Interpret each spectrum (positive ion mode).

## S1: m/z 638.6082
71.085 / 3; 95.085 / 3; 283.263 / 100 "C18H35O2+"; 311.294 / 94 "C20H39O2+"; 638.608 / 23 "C40H80NO4+ precursor"
ID: The ion is C40H80NO4+. Estimated probability 0.95. Observed at 11.1 min. Collision energy 35.

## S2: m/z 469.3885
57.070 / 34 "C4H9+"; 69.070 / 42 "C5H9+"; 81.070 / 49 "C6H9+"; 83.085 / 42 "C6H11+"; 85.028 / 100 "C4H5O2+"; 95.085 / 60 "C7H11+"; 97.101 / 36 "C7H13+"; 109.101 / 42 "C8H13+"; 291.232 / 49; 415.356 / 41 "C28H47O2+ (loss of 3 H2O)"
ID: Formula only (level 4): C28H52O5, [M+H]+. Observed at 11.3 min. Collision energy 35.

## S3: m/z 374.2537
74.096 / 48; 95.085 / 43 "C7H11+"; 97.064 / 100 "C6H9O+"; 99.044 / 50 "C5H7O2+"; 109.064 / 67 "C7H9O+"; 111.080 / 67 "C7H11O+"; 113.059 / 57 "C6H9O2+"; 121.101 / 40 "C9H13+"; 123.080 / 81 "C8H11O+"; 169.085 / 53 "C9H13O3+"
ID: The ion is C19H36NO6+. Estimated probability 0.93. Observed at 12.1 min. Collision energy 35.

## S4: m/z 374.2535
95.085 / 46 "C7H11+"; 97.064 / 94 "C6H9O+"; 99.044 / 59 "C5H7O2+"; 107.085 / 44 "C8H11+"; 109.065 / 71 "C7H9O+"; 109.101 / 56 "C8H13+"; 111.080 / 79 "C7H11O+"; 113.059 / 53 "C6H9O2+"; 123.080 / 100 "C8H11O+"; 169.086 / 69 "C9H13O3+"
ID: The ion is C19H36NO6+. Estimated probability 0.93. Observed at 12.5 min. Collision energy 35.

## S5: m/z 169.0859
43.018 / 100 "C2H3O+"; 55.054 / 6 "C4H7+"; 67.054 / 9 "C5H7+"; 79.054 / 26 "C6H7+ (loss of C3H6O3)"; 81.070 / 69 "C6H9+ (loss of C3H4O3)"; 95.049 / 6 "C6H7O+ (loss of C3H6O2)"; 95.085 / 6 "C7H11+ (loss of C2H2O3)"; 109.064 / 57 "C7H9O+ (loss of C2H4O2)"; 111.044 / 8; 123.080 / 33 "C8H11O+ (loss of CH2O2)"
ID: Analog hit: 4-hydroxy-3,5,6-trimethyl-2H-pyran-2-one | Cc1oc(=O)c(C)c(O)c1C | [M+H]+ | delta +14.0157 | +CH2. That gives C9H12O3 ([M+H]+). Most simply one more CH2 (methylated form or homolog), position undetermined. The formula is firmer than the structure. Observed at 12.8 min. Collision energy 35.

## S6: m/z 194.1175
58.065 / 77 "C3H8N+"; 79.054 / 11 "C6H7+"; 93.070 / 15 "C7H9+"; 107.049 / 59 "C7H7O+ (loss of C4H9NO)"; 121.088 / 17 "C8H11N+•"; 134.096 / 12 "C9H12N+ (loss of C2H4O2)"; 135.044 / 60 "C8H7O2+ (loss of C3H9N)"; 148.112 / 100 "C10H14N+ (loss of CH2O2)"; 176.107 / 31 "C11H14NO+ (loss of H2O)"; 194.117 / 52 "C11H16NO2+ precursor"
ID: C11H16NO2+; most likely C11H15NO2 as [M+H]+. No structure assigned. Estimated probability 0.84. Observed at 13.0 min. Collision energy 35.
Ranked candidates: isoproterenol, CC(C)NCC(O)c1ccc(O)c(O)c1 as [M+H-H2O]+ 16%; 2-phenyl-2-(trimethylazaniumyl)acetate, C[N+](C)(C)C(C(=O)[O-])c1ccccc1 as [M+H]+ 4%; [4-(carboxymethyl)phenyl]-trimethylazanium, C[N+](C)(C)c1ccc(CC(=O)O)cc1 as [M]+ 3%; not listed 77%

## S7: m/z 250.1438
88.075 / 20 "C4H10NO+"; 121.088 / 87 "C8H11N+•"; 135.080 / 39 "C9H11O+"; 149.096 / 21 "C10H13O+"; 160.112 / 24 "C11H14N+ (loss of C3H6O3)"; 162.127 / 100 "C11H16N+ (loss of C3H4O3)"; 177.091 / 21 "C11H13O2+ (loss of C3H7NO)"; 204.138 / 67 "C13H18NO+ (loss of CH2O2)"; 208.902 / 18; 250.143 / 81 "C14H20NO3+ precursor"
ID: The ion is C14H20NO3+. Estimated probability 0.99. Observed at 13.0 min. Collision energy 35.

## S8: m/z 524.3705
60.081 / 6; 86.096 / 28 "C5H12N+"; 104.107 / 87 "C5H14NO+"; 125.000 / 9 "C2H6O4P+"; 184.073 / 100 "C5H15NO4P+"; 478.330 / 5; 496.341 / 4; 524.372 / 9 "C26H55NO7P+ precursor"
ID: Lipid LPC 18:0 (C26H54NO7P, [M+H]+), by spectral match. Observed at 13.2 min. Collision energy 35.

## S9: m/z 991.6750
84.044 / 4 "C4H6NO+"; 84.081 / 6 "C5H10N+"; 86.096 / 22 "C5H12N+"; 104.107 / 71 "C5H14NO+"; 125.000 / 8 "C2H6O4P+"; 129.102 / 5 "C6H13N2O+"; 184.073 / 100 "C5H15NO4P+"; 478.329 / 10 "C24H49NO6P+"; 496.339 / 79 "C24H51NO7P+"; 991.669 / 8 "C48H101N2O14P2+ precursor"
ID: The ion is C48H101N2O14P2+. Likely class: Glycerophospholipids. Estimated probability 0.98. Observed at 13.3 min. Collision energy 35.

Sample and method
Sample origin: Homo sapiens
Instrument: Thermo Orbitrap Fusion Lumos Tribrid
Study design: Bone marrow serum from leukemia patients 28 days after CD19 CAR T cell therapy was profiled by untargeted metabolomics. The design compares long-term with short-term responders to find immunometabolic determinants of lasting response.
Treatment: CD19 CAR T cell therapy
Clinical group: leukemia, short-term responder to CD19 CAR T therapy
Time: day 28 after CAR T infusion
Material: bone marrow serum
Method: reversed-phase positive
Title: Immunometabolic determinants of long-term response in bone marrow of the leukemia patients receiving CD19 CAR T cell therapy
